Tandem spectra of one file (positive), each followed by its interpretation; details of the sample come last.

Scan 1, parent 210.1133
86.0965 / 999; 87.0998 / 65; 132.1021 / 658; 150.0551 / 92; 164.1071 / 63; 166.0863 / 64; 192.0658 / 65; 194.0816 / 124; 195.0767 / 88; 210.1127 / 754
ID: Composition C11H16NO3+; not identified further. Eluted at 0.4 min.
Assigned peaks: 86.0965: C5H12N+; 150.0551: C8H8NO2+; 164.1071: C10H14NO+; 166.0863: C9H12NO2+; 194.0816: C10H12NO3+; 210.1127: precursor

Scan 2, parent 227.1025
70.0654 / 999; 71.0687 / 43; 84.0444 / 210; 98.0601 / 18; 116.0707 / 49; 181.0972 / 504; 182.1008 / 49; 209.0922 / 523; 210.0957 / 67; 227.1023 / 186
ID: Composition C10H15N2O4+; not identified further. Likely class: Carboxylic acids and derivatives. Eluted at 0.5 min.
Assigned peaks: 70.0654: C4H8N+; 84.0444: C4H6NO+; 116.0707: C5H10NO2+; 181.0972: C9H13N2O2+; 209.0922: C10H13N2O3+; 227.1023: precursor

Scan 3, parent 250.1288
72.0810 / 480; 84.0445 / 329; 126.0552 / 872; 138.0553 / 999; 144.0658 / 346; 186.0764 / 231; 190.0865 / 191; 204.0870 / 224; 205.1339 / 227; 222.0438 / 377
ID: Likely formula C10H19NO6 ([M+H]+, ion C10H20NO6+). Likely class: Organooxygen compounds. Eluted at 0.5 min.
Possible structures for C10H19NO6 [M+H]+ (probability): CCOC1OC(CO)C(O)C(O)C1NC(C)=O: 0.40; COC1OC(CO)C(O)C(OC)C1NC(C)=O: 0.05; something else: 0.55
Assigned peaks: 72.0810: C4H10N+; 84.0445: C4H6NO+; 126.0552: C6H8NO2+; 138.0553: C7H8NO2+; 144.0658: C6H10NO3+; 186.0764: C8H12NO4+; 204.0870: C8H14NO5+

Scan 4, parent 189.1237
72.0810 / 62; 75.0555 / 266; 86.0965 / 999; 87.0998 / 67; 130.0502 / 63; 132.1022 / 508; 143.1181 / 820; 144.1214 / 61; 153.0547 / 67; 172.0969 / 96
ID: Likely formula C8H16N2O3 ([M+H]+, ion C8H17N2O3+). Eluted at 0.5 min.
Possible structures for C8H16N2O3 [M+H]+ (probability): Gly-Ile, CCC(C)C(NC(=O)CN)C(=O)O: 0.15; Gly-Leu, CC(C)CC(NC(=O)CN)C(=O)O: 0.12; something else: 0.73
Assigned peaks: 72.0810: C4H10N+; 75.0555: C2H7N2O+; 86.0965: C5H12N+; 130.0502: C5H8NO3+; 132.1022: C6H14NO2+; 143.1181: C7H15N2O+; 172.0969: C8H14NO3+

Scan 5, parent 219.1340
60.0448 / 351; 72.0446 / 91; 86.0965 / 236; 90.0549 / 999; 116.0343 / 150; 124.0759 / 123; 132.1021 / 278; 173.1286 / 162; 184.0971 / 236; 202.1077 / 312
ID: Likely formula C9H18N2O4 ([M+H]+, ion C9H19N2O4+). Likely class: Carboxylic acids and derivatives. Eluted at 0.6 min.
Possible structures for C9H18N2O4 [M+H]+ (probability): Pantothenamide, CC(C)(CO)C(O)C(=O)NCCC(N)=O: 0.47; CC(C)(CN)C(O)C(=O)NCCC(=O)O: 0.04; something else: 0.49
Assigned peaks: 60.0448: C2H6NO+; 72.0446: C3H6NO+; 86.0965: C5H12N+; 90.0549: C3H8NO2+; 116.0343: C4H6NO3+; 124.0759: C7H10NO+; 132.1021: C6H14NO2+; 173.1286: C8H17N2O2+; 184.0971: C9H14NO3+; 202.1077: C9H16NO4+

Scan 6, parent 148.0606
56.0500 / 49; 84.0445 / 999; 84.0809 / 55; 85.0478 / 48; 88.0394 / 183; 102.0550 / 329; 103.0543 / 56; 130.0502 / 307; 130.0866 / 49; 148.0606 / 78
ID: glutamic acid, NC(CCC(=O)O)C(=O)O; C5H9NO4, [M+H]+. No standard was run. Likely class: Carboxylic acids and derivatives. Eluted at 0.6 min.
Possible structures for C5H9NO4 [M+H]+ (probability): glutamic acid, NC(CCC(=O)O)C(=O)O: 0.91; something else: 0.09
Assigned peaks: 56.0500: C3H6N+; 84.0445: C4H6NO+; 88.0394: C3H6NO2+; 102.0550: C4H8NO2+; 130.0502: C5H8NO3+; 148.0606: precursor

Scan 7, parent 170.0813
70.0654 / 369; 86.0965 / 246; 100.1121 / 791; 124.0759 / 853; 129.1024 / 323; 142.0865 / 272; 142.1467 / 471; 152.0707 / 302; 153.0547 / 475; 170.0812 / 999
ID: Composition C8H12NO3+; not identified further. Eluted at 0.6 min.
Assigned peaks: 70.0654: C4H8N+; 86.0965: C5H12N+; 124.0759: C7H10NO+; 142.0865: C7H12NO2+; 152.0707: C8H10NO2+; 153.0547: C8H9O3+; 170.0812: precursor

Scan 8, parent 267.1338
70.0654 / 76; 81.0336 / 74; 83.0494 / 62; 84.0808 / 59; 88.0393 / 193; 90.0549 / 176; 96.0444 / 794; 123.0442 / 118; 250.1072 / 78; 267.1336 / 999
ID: Composition C13H19N2O4+; not identified further. Likely class: Carboxylic acids and derivatives. Eluted at 0.7 min.
Assigned peaks: 70.0654: C4H8N+; 81.0336: C5H5O+; 83.0494: C5H7O+; 84.0808: C5H10N+; 88.0393: C3H6NO2+; 90.0549: C3H8NO2+; 96.0444: C5H6NO+; 123.0442: C7H7O2+; 250.1072: C13H16NO4+; 267.1336: precursor

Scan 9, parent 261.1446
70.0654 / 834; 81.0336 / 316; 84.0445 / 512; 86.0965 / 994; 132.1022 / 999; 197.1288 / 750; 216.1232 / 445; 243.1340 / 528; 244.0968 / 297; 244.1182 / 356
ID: Likely formula C11H20N2O5 ([M+H]+, ion C11H21N2O5+). Likely class: Carboxylic acids and derivatives. Eluted at 0.7 min.
Possible structures for C11H20N2O5 [M+H]+ (probability): gamma-Glutamylleucine, CC(C)CC(NC(=O)CCC(N)C(=O)O)C(=O)O: 0.08; glutamylisoleucine, CCC(C)C(NC(=O)C(N)CCC(=O)O)C(=O)O: 0.04; something else: 0.88
Assigned peaks: 70.0654: C4H8N+; 81.0336: C5H5O+; 84.0445: C4H6NO+; 86.0965: C5H12N+; 132.1022: C6H14NO2+; 197.1288: C10H17N2O2+; 216.1232: C10H18NO4+; 243.1340: C11H19N2O4+; 244.1182: C11H18NO5+

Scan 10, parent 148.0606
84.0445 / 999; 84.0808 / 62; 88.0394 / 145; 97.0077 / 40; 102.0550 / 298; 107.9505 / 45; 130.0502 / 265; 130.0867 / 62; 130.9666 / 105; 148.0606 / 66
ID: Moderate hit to glutamic acid, NC(CCC(=O)O)C(=O)O; C5H9NO4 as [M+H]+. The formula is firmer than the structure. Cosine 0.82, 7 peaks. Eluted at 0.8 min.
Assigned peaks: 84.0445: C4H6NO+; 102.0550: C4H8NO2+; 130.0502: C5H8NO3+; 148.0606: precursor

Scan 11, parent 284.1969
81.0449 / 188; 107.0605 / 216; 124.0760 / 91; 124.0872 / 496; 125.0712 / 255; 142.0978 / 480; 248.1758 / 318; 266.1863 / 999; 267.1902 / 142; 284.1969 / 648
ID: Likely formula C14H25N3O3 ([M+H]+, ion C14H26N3O3+). Eluted at 0.8 min.
Possible structures for C14H25N3O3 [M+H]+ (probability): CCCCCC(O)CC(=O)NC(CO)Cc1cnc[nH]1 (in silico): 0.07; CCC(O)CCCCC(=O)NC(CO)Cc1cnc[nH]1 (in silico): 0.03; O=C(CCCCCCCO)NC(CO)Cc1cnc[nH]1 (in silico): 0.03; something else: 0.87
Assigned peaks: 81.0449: C4H5N2+; 107.0605: C6H7N2+; 124.0760: C7H10NO+; 124.0872: C6H10N3+; 125.0712: C6H9N2O+; 142.0978: C6H12N3O+; 248.1758: C14H22N3O+; 266.1863: C14H24N3O2+; 284.1969: precursor

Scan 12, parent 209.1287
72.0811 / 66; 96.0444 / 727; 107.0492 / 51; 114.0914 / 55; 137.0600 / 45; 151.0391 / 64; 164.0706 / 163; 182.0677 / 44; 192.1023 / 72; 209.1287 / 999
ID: Composition C11H17N2O2+; not identified further. Eluted at 0.9 min.
Assigned peaks: 72.0811: C4H10N+; 96.0444: C5H6NO+; 107.0492: C7H7O+; 114.0914: C6H12NO+; 137.0600: C8H9O2+; 164.0706: C9H10NO2+; 192.1023: C11H14NO2+; 209.1287: precursor

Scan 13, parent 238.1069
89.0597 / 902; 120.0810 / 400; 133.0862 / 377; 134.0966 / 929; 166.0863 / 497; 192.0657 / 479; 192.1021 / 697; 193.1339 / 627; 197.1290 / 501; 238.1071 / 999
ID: Likely formula C12H15NO4 ([M+H]+, ion C12H16NO4+). Eluted at 0.9 min.
Possible structures for C12H15NO4 [M+H]+ (probability): 3-(4-hydroxyphenyl)-2-(propanoylamino)propanoic acid, CCC(=O)NC(Cc1ccc(O)cc1)C(=O)O: 0.08; 3-hydroxypropionyl phenylalanine, O=C(CCO)NC(Cc1ccccc1)C(=O)O: 0.03; something else: 0.89
Assigned peaks: 89.0597: C4H9O2+; 120.0810: C8H10N+; 133.0862: C6H13O3+; 134.0966: C9H12N+; 166.0863: C9H12NO2+; 192.0657: C10H10NO3+; 192.1021: C11H14NO2+; 238.1071: precursor

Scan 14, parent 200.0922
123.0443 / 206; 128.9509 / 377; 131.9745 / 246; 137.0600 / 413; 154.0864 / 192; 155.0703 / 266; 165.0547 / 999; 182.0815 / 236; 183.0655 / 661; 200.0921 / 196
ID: Ion formula probably C9H14NO4+. Eluted at 0.9 min.
Assigned peaks: 123.0443: C7H7O2+; 137.0600: C8H9O2+; 154.0864: C8H12NO2+; 155.0703: C8H11O3+; 165.0547: C9H9O3+; 182.0815: C9H12NO3+; 183.0655: C9H11O4+; 200.0921: precursor

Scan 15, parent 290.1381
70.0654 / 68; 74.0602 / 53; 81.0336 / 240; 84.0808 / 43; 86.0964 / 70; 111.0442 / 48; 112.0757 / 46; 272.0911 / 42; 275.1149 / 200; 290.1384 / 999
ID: Likely formula C16H19NO4 ([M+H]+, ion C16H20NO4+). Eluted at 0.9 min.
Assigned peaks: 70.0654: C4H8N+; 74.0602: C3H8NO+; 81.0336: C5H5O+; 84.0808: C5H10N+; 86.0964: C5H12N+; 111.0442: C6H7O2+; 112.0757: C6H10NO+; 275.1149: C15H17NO4+•; 290.1384: precursor

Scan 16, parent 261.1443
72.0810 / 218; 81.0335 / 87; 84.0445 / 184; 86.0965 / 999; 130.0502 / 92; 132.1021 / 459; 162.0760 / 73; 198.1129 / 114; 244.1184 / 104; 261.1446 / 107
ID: [M+H]+ of C11H20N2O5. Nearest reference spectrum gamma-Glutamylleucine, CC(C)CC(NC(=O)CCC(N)C(=O)O)C(=O)O; the fit is partial, so an isomer is as likely. Compound class: Carboxylic acids and derivatives. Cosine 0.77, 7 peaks. Eluted at 1.0 min.
Assigned peaks: 84.0445: C4H6NO+; 86.0965: C5H12N+; 130.0502: C5H8NO3+; 132.1021: C6H14NO2+; 198.1129: C10H16NO3+; 244.1184: C11H18NO5+; 261.1446: precursor

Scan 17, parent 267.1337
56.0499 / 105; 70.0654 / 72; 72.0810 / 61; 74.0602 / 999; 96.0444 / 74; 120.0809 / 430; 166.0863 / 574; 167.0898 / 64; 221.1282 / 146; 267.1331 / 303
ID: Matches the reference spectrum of H-Thr-Phe-OH. Formula C13H18N2O4, ion [M+H]+, structure CC(O)C(N)C(=O)NC(Cc1ccccc1)C(=O)O. Class: Carboxylic acids and derivatives. Eluted at 1.0 min.
Assigned peaks: 56.0499: C3H6N+; 70.0654: C4H8N+; 72.0810: C4H10N+; 74.0602: C3H8NO+; 120.0809: C8H10N+ phenylalanine immonium; 166.0863: C9H12NO2+; 221.1282: C12H17N2O2+; 267.1331: precursor

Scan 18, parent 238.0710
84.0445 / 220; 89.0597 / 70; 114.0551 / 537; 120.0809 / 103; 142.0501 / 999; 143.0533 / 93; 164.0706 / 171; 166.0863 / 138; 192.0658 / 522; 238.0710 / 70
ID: Composition C11H12NO5+; not identified further. Likely class: Carboxylic acids and derivatives. Eluted at 1.0 min.
Assigned peaks: 84.0445: C4H6NO+; 114.0551: C5H8NO2+; 120.0809: C8H10N+; 142.0501: C6H8NO3+; 164.0706: C9H10NO2+; 166.0863: C9H12NO2+; 192.0658: C10H10NO3+; 238.0710: precursor

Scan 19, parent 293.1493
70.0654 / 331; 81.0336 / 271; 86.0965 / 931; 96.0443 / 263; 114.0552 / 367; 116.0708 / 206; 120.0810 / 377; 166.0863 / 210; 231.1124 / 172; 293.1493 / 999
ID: Likely formula C15H20N2O4 ([M+H]+, ion C15H21N2O4+). Eluted at 1.1 min.
Assigned peaks: 70.0654: C4H8N+; 81.0336: C5H5O+; 86.0965: C5H12N+; 96.0443: C5H6NO+; 114.0552: C5H8NO2+; 116.0708: C5H10NO2+; 120.0810: C8H10N+; 166.0863: C9H12NO2+; 231.1124: C13H15N2O2+; 293.1493: precursor

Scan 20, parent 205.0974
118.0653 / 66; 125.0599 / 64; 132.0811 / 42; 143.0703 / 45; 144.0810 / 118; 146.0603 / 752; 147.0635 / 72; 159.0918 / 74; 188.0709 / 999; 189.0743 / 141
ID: [M+H]+, C11H12N2O2, NC(Cc1c[nH]c2ccccc12)C(=O)O, Tryptophan [level 2] The spectrum does not separate it from O=C(O)CNCc1c[nH]c2ccccc12. (Indoles and derivatives). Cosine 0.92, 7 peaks. Eluted at 1.1 min.
Assigned peaks: 118.0653: C8H8N+; 132.0811: C9H10N+; 144.0810: C10H10N+; 146.0603: C9H8NO+; 159.0918: C10H11N2+; 188.0709: C11H10NO2+

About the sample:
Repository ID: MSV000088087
